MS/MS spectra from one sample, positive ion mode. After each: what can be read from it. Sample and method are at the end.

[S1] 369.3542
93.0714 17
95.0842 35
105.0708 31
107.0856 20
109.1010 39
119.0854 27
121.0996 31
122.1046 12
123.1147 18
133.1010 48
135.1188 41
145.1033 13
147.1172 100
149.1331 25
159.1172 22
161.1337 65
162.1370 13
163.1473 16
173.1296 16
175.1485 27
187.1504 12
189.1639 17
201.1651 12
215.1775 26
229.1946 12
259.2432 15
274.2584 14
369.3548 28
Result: Composition C27H45+; not identified further. Likely class: Steroids and steroid derivatives. RT = 988 s.
Peak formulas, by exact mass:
  105.0708 C8H9+
  107.0856 C8H11+
  109.1010 C8H13+
  119.0854 C9H11+
  133.1010 C10H13+
  147.1172 C11H15+
  149.1331 C11H17+
  159.1172 C12H15+
  161.1337 C12H17+
  175.1485 C13H19+
  189.1639 C14H21+
  201.1651 C15H21+
  229.1946 C17H25+
  259.2432 C19H31+
  369.3548 C27H45+ (precursor)

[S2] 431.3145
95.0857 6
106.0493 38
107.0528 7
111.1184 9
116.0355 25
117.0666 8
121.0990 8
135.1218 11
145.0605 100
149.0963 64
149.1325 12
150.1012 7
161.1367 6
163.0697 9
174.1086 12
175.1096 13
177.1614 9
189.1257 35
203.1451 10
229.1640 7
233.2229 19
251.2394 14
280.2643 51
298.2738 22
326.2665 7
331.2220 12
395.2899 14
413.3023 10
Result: Likely formula C22H42N2O6 ([M+H]+, ion C22H43N2O6+). Likely class: Carboxylic acids and derivatives. RT = 430 s.
Structure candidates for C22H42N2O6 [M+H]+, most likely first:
  30% N-3-hydroxy-13-methyl-hexadecanoyl glycyl-serine, CC(C)CCCCCCCCCCCC(O)CC(=O)NCC(=O)NC(CO)C(=O)O
  5% CCCCCCCCCCCCCCC(O)CC(=O)NCC(=O)NC(CO)C(=O)O (in silico)
  65% other
Peak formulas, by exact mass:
  95.0857 C7H11+
  106.0493 C3H8NO3+
  117.0666 C4H9N2O2+
  145.0605 C5H9N2O3+
  149.0963 C10H13O+
  149.1325 C11H17+
  233.2229 C12H29N2O2+
  280.2643 C18H34NO+
  298.2738 C18H36NO2+
  331.2220 C16H31N2O5+
  395.2899 C22H39N2O4+ (2 H2O lost)
  413.3023 C22H41N2O5+ (H2O lost)

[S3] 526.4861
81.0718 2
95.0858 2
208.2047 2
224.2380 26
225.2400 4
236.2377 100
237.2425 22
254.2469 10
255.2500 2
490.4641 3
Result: Composition C32H64NO4+; not identified further. RT = 913 s.
Peak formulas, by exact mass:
  224.2380 C15H30N+
  236.2377 C16H30N+

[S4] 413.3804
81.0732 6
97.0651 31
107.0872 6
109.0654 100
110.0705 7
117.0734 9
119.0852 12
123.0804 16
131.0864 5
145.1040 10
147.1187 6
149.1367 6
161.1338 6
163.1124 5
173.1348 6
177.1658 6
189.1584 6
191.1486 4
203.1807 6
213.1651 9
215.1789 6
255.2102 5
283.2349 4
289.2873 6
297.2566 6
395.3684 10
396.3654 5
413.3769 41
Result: Composition C29H49O+; not identified further. Likely class: Steroids and steroid derivatives. RT = 1016 s.
Peak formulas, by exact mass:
  97.0651 C6H9O+
  109.0654 C7H9O+
  119.0852 C9H11+
  123.0804 C8H11O+
  131.0864 C10H11+
  161.1338 C12H17+
  163.1124 C11H15O+
  203.1807 C15H23+
  213.1651 C16H21+
  215.1789 C16H23+
  255.2102 C19H27+
  297.2566 C22H33+
  395.3684 C29H47+ (H2O lost)
  413.3769 C29H49O+ (precursor)

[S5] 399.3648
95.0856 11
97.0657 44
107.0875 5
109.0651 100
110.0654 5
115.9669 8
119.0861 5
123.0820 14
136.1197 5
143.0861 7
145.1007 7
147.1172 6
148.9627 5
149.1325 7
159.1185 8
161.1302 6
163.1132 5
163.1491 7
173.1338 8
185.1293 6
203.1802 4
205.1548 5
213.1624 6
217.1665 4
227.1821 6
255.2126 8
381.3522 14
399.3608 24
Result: Composition C28H47O+; not identified further. Likely class: Steroids and steroid derivatives. RT = 987 s.
Peak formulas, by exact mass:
  95.0856 C7H11+
  97.0657 C6H9O+
  109.0651 C7H9O+
  119.0861 C9H11+
  143.0861 C11H11+
  145.1007 C11H13+
  147.1172 C11H15+
  149.1325 C11H17+
  163.1491 C12H19+
  173.1338 C13H17+
  203.1802 C15H23+
  255.2126 C19H27+
  381.3522 C28H45+ (H2O lost)
  399.3608 C28H47O+ (precursor)

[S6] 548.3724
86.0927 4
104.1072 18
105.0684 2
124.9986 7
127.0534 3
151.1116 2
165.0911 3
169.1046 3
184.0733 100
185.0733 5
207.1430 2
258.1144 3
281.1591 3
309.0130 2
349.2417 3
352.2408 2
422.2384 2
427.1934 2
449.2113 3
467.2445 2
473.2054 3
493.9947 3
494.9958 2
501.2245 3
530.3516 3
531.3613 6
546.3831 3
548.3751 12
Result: lysophosphatidylcholine; LPC 20:2; C28H54NO7P; [M+H]+. Double-bond position and branching are not determined. RT = 473 s.
Peak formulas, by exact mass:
  104.1072 C5H14NO+
  184.0733 C5H15NO4P+
  548.3751 C28H55NO7P+ (precursor)

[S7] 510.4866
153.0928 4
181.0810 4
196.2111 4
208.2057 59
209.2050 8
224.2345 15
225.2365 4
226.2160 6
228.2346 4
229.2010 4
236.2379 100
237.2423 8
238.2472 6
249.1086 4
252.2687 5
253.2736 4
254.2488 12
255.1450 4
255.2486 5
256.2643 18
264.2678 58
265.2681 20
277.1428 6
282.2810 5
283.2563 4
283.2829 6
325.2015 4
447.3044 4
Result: Likely formula C32H63NO3 ([M+H]+, ion C32H64NO3+). Likely class: Sphingolipids. RT = 955 s.
Peak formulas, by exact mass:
  208.2057 C14H26N+
  226.2160 C14H28NO+
  236.2379 C16H30N+
  252.2687 C17H34N+
  254.2488 C16H32NO+
  256.2643 C16H34NO+
  264.2678 C18H34N+
  282.2810 C18H36NO+

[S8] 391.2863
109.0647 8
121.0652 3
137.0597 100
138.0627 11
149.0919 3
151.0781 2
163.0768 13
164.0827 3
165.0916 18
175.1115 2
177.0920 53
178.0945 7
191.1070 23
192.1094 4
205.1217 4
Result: Composition C24H39O4+; not identified further. RT = 536 s.
Peak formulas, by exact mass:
  109.0647 C7H9O+
  137.0597 C8H9O2+
  165.0916 C10H13O2+
  177.0920 C11H13O2+
  191.1070 C12H15O2+

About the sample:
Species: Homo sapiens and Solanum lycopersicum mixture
Instrument: maXis
Material: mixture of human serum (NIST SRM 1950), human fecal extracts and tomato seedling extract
Extract: 70/30 methanol/water, SPE Oasis HLB
Serum percent: 20
Project: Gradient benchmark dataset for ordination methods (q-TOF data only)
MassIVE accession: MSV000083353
